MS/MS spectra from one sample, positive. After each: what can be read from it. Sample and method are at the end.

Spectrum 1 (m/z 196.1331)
Main peaks, >25%: 53.0025 [C3HO+ (loss of C8H17NO)],55.0545 [C4H7+ (loss of C7H11NO2)],65.0387 [C5H5+ (loss of C6H13NO2)],67.0544 [C5H7+ (loss of C6H11NO2)],69.0698 [C5H9+ (loss of C6H9NO2)],79.0543 [C6H7+ (loss of C5H11NO2)],81.0698 [C6H9+ (loss of C5H9NO2)],84.0443 [C4H6NO+ (loss of C7H12O)],91.0542 [C7H7+ (loss of C4H11NO2)],95.0855 [C7H11+ (loss of C4H7NO2)],120.0808 [C8H10N+ (loss of C3H8O2)],196.1333 [C11H18NO2+ (precursor)]
Other peaks, <25%: 50.0155,51.0232 [C4H3+ (loss of C7H15NO2)],53.0389 [C4H5+ (loss of C7H13NO2)],55.0181 [C3H3O+ (loss of C8H15NO)],56.0496 [C3H6N+ (loss of C8H12O2)],56.9649,57.0702 [C4H9+ (loss of C7H9NO2)],60.0207,63.0232 [C5H3+ (loss of C6H15NO2)],70.0652 [C4H8N+ (loss of C7H10O2)],83.0855 [C6H11+ (loss of C5H7NO2)],84.0807 [C5H10N+ (loss of C6H8O2)],93.0696 [C7H9+ (loss of C4H9NO2)],95.0498,100.9220,113.1456,119.0727,119.0853 [C9H11+ (loss of C2H7NO2)],132.0800 [C9H10N+ (loss of C2H8O2)],133.0886,134.0962 [C9H12N+ (loss of C2H6O2)],163.1334,178.1232 [C11H16NO+ (loss of H2O)]
Assignment: Ion formula C11H18NO2+; adduct and structure open. (p = 0.99). RT 264 s.

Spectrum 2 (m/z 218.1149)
Main peaks, >25%: 50.0155 [C4H2+•],51.0233 [C4H3+ (loss of C7H14NNaO2)],53.0388 [C4H5+ (loss of C7H12NNaO2)],95.0491 [C6H7O+ (loss of C5H10NNaO)],96.0526,141.0005,218.1152 [C11H17NNaO2+ (precursor)]
Other peaks, <25%: 52.0266,54.0423,56.9650,57.0702 [C4H9+ (loss of C7H8NNaO2)],63.9425,91.9231,105.0448,117.0957,142.9966,143.9994,160.0230,161.0256,194.9428
Assignment: Ion formula C11H17NNaO2+; adduct and structure open. Another ion of the same compound would help confirm this. (p = 0.97). RT 265 s.

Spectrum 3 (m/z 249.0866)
Main peaks, >25%: 74.0236 [C2H4NO2+ (loss of C10H9NO2)],146.0603 [C9H8NO+ (loss of C3H5NO3)],188.0706 [C11H10NO2+ (loss of CH3NO2)]
Other peaks, <25%: 51.0232 [C4H3+ (loss of C8H10N2O4)],56.9651,63.0234 [C5H3+ (loss of C7H10N2O4)],66.0696,89.0385 [C7H5+ (loss of C5H8N2O4)],115.0542 [C9H7+ (loss of C3H6N2O4)],118.0650 [C8H8N+ (loss of C4H5NO4)],130.0653 [C9H8N+ (loss of C3H5NO4)],132.0803 [C9H10N+ (loss of C3H3NO4)],176.0711 [C10H10NO2+ (loss of C2H3NO2)],189.0746,205.0962 [C11H13N2O2+ (loss of CO2)]
Assignment: Ion C12H13N2O4+, likely [M+H]+ of C12H12N2O4; structure open. (p = 0.99). RT 275 s.
Candidates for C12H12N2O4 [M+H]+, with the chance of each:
- 0.30 3-(2-amino-2-carboxyethyl)indole-1-carboxylic acid, NC(Cc1cn(C(=O)O)c2ccccc12)C(=O)O
- 0.30 2-(carboxyamino)-3-(1H-indol-3-yl)propanoic acid, O=C(O)NC(Cc1c[nH]c2ccccc12)C(=O)O
- 0.40 not listed

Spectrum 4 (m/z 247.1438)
Main peaks, >25%: 60.0810 [C3H10N+ (loss of C11H9NO2)],118.0653 [C8H8N+ (loss of C6H11NO2)],146.0601 [C9H8NO+ (loss of C5H11NO)],188.0703 [C11H10NO2+ (loss of C3H9N)]
Other peaks, <25%: 50.0154,51.0233,53.0026,56.9649,63.0229,65.0387,89.0386,115.0540 [C9H7+ (loss of C5H12N2O2)],144.0806 [C10H10N+ (loss of C4H9NO2)],168.0908,225.1671
Assignment: C14H18N2O2, [M+H]+: Hypaphorine or an isomer (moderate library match). C[N+](C)(C)C(Cc1c[nH]c2ccccc12)C(=O)[O-]. RT 298 s.

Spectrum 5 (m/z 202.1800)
Main peaks, >25%: 58.0654 [C3H8N+ (loss of C8H16O2)],100.1121 [C6H14N+ (loss of C5H10O2)],142.1591 [C9H20N+ (loss of C2H4O2)],202.1800 [C11H24NO2+ (precursor)]
Other peaks, <25%: 56.9650,57.0702 [C4H9+ (loss of C7H15NO2)],115.9440,170.1028
Assignment: Ion formula C11H24NO2+; adduct and structure open. (p = 0.97). RT 341 s.

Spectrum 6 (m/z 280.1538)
Main peaks, >25%: 85.0284 [C4H5O2+ (loss of C11H17NO2)],280.1553 [C15H22NO4+ (precursor)]
Other peaks, <25%: 56.9650,60.0810 [C3H10N+],65.0387 [C5H5+],86.0315,91.0541 [C7H7+ (loss of C8H15NO4)],93.0704 [C7H9+ (loss of C8H13NO4)],149.0231 [C8H5O3+ (loss of C7H17NO)]
Assignment: Ion formula C15H22NO4+; adduct and structure open. Class: Fatty Acyls. (p = 1.00). RT 346 s.

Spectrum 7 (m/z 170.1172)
Main peaks, >25%: 55.0545 [C4H7+ (loss of C5H9NO2)],72.0444 [C3H6NO+ (loss of C6H10O)],83.0854 [C6H11+ (loss of C3H5NO2)]
Other peaks, <25%: 50.0156,51.0233 [C4H3+ (loss of C5H13NO2)],53.0026 [C3HO+ (loss of C6H15NO)],53.0388 [C4H5+ (loss of C5H11NO2)],55.0181 [C3H3O+ (loss of C6H13NO)],55.9347,56.9649,57.0702 [C4H9+ (loss of C5H7NO2)],66.0188,67.0544 [C5H7+ (loss of C4H9NO2)],69.0699 [C5H9+ (loss of C4H7NO2)],69.0963,79.0542 [C6H7+ (loss of C3H9NO2)],81.0697 [C6H9+ (loss of C3H7NO2)],89.0708,95.0491 [C6H7O+ (loss of C3H9NO)],97.0073,97.1015 [C7H13+ (loss of C2H3NO2)],107.0850 [C8H11+ (loss of CH5NO2)],124.1122 [C8H14N+ (loss of CH2O2)],125.0961 [C8H13O+ (loss of CH3NO)],139.0305,170.1179 [C9H16NO2+ (precursor)]
Assignment: Ion formula C9H16NO2+; adduct and structure open. (p = 1.00). RT 347 s.

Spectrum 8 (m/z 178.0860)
Main peaks, >25%: 56.9650,91.0542 [C7H7+ (loss of C3H5NO2)],132.0808 [C9H10N+ (loss of CH2O2)]
Other peaks, <25%: 50.0154 [C4H2+•],51.0233 [C4H3+ (loss of C6H9NO2)],51.0614,51.9403,55.9347,57.0702 [C4H9+ (loss of C6H3NO2)],58.0654 [C3H8N+ (loss of C7H4O2)],63.0232 [C5H3+ (loss of C5H9NO2)],70.9889,74.8989,82.9033,87.0683,111.9687,117.0572,119.0492 [C8H7O+ (loss of C2H5NO)],178.0869 [C10H12NO2+ (precursor)]
Assignment: Ion C10H12NO2+, likely [M+H]+ of C10H11NO2; structure open. (p = 0.95). RT 406 s.

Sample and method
Source: Homo sapiens
MS platform: Q Exactive
This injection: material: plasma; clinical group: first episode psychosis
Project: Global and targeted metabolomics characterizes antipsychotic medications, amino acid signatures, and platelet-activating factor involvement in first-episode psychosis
